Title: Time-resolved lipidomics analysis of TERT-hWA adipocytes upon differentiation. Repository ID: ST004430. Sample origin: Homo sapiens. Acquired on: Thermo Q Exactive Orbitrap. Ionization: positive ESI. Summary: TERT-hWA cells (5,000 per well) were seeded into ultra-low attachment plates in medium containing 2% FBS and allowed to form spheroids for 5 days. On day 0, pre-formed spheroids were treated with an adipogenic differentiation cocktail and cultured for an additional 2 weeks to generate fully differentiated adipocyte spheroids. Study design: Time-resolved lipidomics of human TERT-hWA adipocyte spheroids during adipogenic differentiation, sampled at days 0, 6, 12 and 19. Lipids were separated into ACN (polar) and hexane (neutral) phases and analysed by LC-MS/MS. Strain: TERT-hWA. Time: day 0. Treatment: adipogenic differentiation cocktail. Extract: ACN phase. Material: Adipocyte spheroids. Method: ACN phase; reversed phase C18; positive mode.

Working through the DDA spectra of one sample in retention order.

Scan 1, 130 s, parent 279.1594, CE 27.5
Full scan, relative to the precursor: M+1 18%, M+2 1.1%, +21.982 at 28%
149.0237 999 C8H5O3+ (loss of C8H18O)
57.0708 187 C4H9+
209.0813 151 C11H13O4+ (loss of C5H10)
191.0706 140 C11H11O3+ (loss of C5H12O)
80.9486 95
167.0341 45 C8H7O4+ (loss of C8H16)
Likely formula C16H22O4 ([M+H]+, ion C16H23O4+). Likely class: Benzene and substituted derivatives.
Possible structures for C16H22O4 [M+H]+ (probability): 2-O-pentan-2-yl 1-O-propyl benzene-1,2-dicarboxylate, CCCOC(=O)c1ccccc1C(=O)OC(C)CCC, p=0.06; Dibutyl phthalate, CCCCOC(=O)c1ccccc1C(=O)OCCCC, p=0.04; Diisobutyl phthalate, CC(C)COC(=O)c1ccccc1C(=O)OCC(C)C, p=0.03; not listed, p=0.87

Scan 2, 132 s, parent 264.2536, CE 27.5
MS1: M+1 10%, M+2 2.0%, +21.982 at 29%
107.0708 999 C4H11O3+ (loss of C10H23N)
89.0603 675
85.1019 367 C6H13+ (loss of C8H21NO3)
71.0864 317 C5H11+ (loss of C9H23NO3)
57.0707 248 C4H9+
167.1280 246
97.0067 216
164.9206 184
80.9486 119
128.9538 98
227.0358 82
234.2019 82
87.0810 82 C5H11O+ (loss of C9H23NO2)
97.0095 75
Likely formula C14H30O3 ([M+NH4]+, ion C14H34NO3+). Likely class: Organooxygen compounds.
Possible structures for C14H30O3 [M+NH4]+ (probability): 2-(2-decoxyethoxy)ethanol, CCCCCCCCCCOCCOCCO, p=0.49; 2-[2-(8-methylnonoxy)ethoxy]ethanol, CC(C)CCCCCCCOCCOCCO, p=0.09; 2-[2-(7-methylnonoxy)ethoxy]ethanol, CCC(C)CCCCCCOCCOCCO, p=0.05; 2-[2-(3-methylnonoxy)ethoxy]ethanol, CCCCCCC(C)CCOCCOCCO, p=0.04; not listed, p=0.33

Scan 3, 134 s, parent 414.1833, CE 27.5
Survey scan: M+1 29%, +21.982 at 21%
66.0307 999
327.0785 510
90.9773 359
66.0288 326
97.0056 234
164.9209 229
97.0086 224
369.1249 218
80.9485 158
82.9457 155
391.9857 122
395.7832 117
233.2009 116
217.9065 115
No annotation.
